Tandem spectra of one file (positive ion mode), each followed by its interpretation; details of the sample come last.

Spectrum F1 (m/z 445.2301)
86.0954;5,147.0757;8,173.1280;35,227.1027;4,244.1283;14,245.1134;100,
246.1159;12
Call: C19H33N4O8+; most likely C19H32N4O8 as [M+H]+. No structure assigned. Likely class: Polypeptides. It comes off at 118 s.
Peaks: 86.0954 C5H12N+ | 147.0757 C5H11N2O3+ | 173.1280 C8H17N2O2+ | 227.1027 C10H15N2O4+ | 244.1283 C10H18N3O4+ | 245.1134 C10H17N2O5+

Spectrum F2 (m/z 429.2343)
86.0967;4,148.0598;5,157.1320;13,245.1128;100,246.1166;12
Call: C19H33N4O7+; most likely C19H32N4O7 as [M+H]+. No structure assigned. Likely class: Polypeptides. It comes off at 128 s.
Peaks: 86.0967 C5H12N+ | 148.0598 C5H10NO4+ | 157.1320 C8H17N2O+ | 245.1128 C10H17N2O5+
Candidates for C19H32N4O7 [M+H]+, with the chance of each: CCC(C)C(NC(=O)C(C)N)C(=O)N1CCCC1C(=O)NC(CCC(=O)O)C(=O)O (in silico): 0.09 | CC(C)CC(NC(=O)C(C)N)C(=O)N1CCCC1C(=O)NC(CCC(=O)O)C(=O)O (in silico): 0.04 | other: 0.87

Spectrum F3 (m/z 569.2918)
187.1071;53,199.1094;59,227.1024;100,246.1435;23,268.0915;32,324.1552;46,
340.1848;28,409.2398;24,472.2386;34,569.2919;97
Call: C25H41N6O9+; most likely C25H40N6O9 as [M+H]+. No structure assigned. Likely class: Polypeptides. It comes off at 139 s.
Peaks: 187.1071 C8H15N2O3+ | 199.1094 C9H15N2O3+ | 246.1435 C10H20N3O4+ | 472.2386 C20H34N5O8+ | 569.2919 precursor
Candidates for C25H40N6O9 [M+H]+, with the chance of each: CCC(C)C(NC(=O)C(CCC(=O)O)NC(=O)C1CCCN1C(=O)C1CCCN1)C(=O)NC(CC(N)=O)C(=O)O: 0.18 | CC(C)CC(NC(=O)C(CCC(=O)O)NC(=O)C1CCCN1C(=O)C1CCCN1)C(=O)NC(CC(N)=O)C(=O)O (in silico): 0.04 | other: 0.78

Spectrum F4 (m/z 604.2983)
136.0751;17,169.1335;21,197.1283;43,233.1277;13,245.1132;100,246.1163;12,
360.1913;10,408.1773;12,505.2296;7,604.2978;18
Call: C29H42N5O9+; most likely C29H41N5O9 as [M+H]+. No structure assigned. Likely class: Polypeptides. It comes off at 182 s.
Peaks: 136.0751 C8H10NO+ | 169.1335 C9H17N2O+ | 197.1283 C10H17N2O2+ | 233.1277 C13H17N2O2+ | 245.1132 C10H17N2O5+ | 505.2296 C24H33N4O8+ | 604.2978 precursor
Candidates for C29H41N5O9 [M+H]+, with the chance of each: CC(C)C(N)C(=O)N1CCCC1C(=O)NC(Cc1ccc(O)cc1)C(=O)N1CCCC1C(=O)NC(CCC(=O)O)C(=O)O (in silico): 0.22 | other: 0.78

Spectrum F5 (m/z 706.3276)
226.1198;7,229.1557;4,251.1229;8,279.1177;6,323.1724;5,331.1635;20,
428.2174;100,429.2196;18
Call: C32H48N7O9S+; most likely C32H47N7O9S as [M+H]+. No structure assigned. Likely class: Polypeptides. It comes off at 197 s.
Peaks: 229.1557 C11H21N2O3+
Candidates for C32H47N7O9S [M+H]+, with the chance of each: CSCCC(N)C(=O)NC(Cc1ccccc1)C(=O)N1CCCC1C(=O)N1CCCC1C(=O)NC(CCC(N)=O)C(=O)NC(CO)C(=O)O (in silico): 0.21 | other: 0.79

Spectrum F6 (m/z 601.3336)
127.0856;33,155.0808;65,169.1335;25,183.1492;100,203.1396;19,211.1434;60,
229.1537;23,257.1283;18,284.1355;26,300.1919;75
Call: C30H45N6O7+; most likely C30H44N6O7 as [M+H]+. No structure assigned. Likely class: Polypeptides. It comes off at 223 s.
Peaks: 127.0856 C6H11N2O+ | 155.0808 C7H11N2O2+ | 169.1335 C9H17N2O+ | 183.1492 C10H19N2O+ | 203.1396 C9H19N2O3+ | 211.1434 C11H19N2O2+ | 229.1537 C11H21N2O3+ | 257.1283 C15H17N2O2+ | 284.1355 C11H18N5O4+ | 300.1919 C14H26N3O4+

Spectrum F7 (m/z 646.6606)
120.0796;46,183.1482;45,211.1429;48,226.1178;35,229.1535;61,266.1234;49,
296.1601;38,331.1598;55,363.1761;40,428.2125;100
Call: Unknown. It comes off at 243 s.

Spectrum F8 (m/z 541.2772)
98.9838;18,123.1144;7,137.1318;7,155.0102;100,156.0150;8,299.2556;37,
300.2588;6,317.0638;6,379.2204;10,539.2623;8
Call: Ion formula C24H46O11P+; adduct and structure open. Another ion of the same compound would help confirm this. It comes off at 365 s.
Peaks: 98.9838 H4O4P+ | 137.1318 C10H17+ | 155.0102 C3H8O5P+ | 299.2556 C18H35O3+ | 317.0638 C9H18O10P+ | 379.2204 C18H36O6P+

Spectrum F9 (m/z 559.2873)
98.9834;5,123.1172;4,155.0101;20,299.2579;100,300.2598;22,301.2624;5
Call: Ion formula C24H48O12P+; adduct and structure open. Likely class: Glycerophospholipids. It comes off at 365 s.
Peaks: 98.9834 H4O4P+ | 123.1172 C9H15+ | 155.0101 C3H8O5P+ | 299.2579 C18H35O3+

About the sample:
Source given for the study: environmental samples
Instrument: maXis
Preparation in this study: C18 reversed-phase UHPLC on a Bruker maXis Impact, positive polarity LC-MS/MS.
Material: bacterial isolate
Setting: cave
Dataset: Cave Bacteria Metabolic Profiling
Accession: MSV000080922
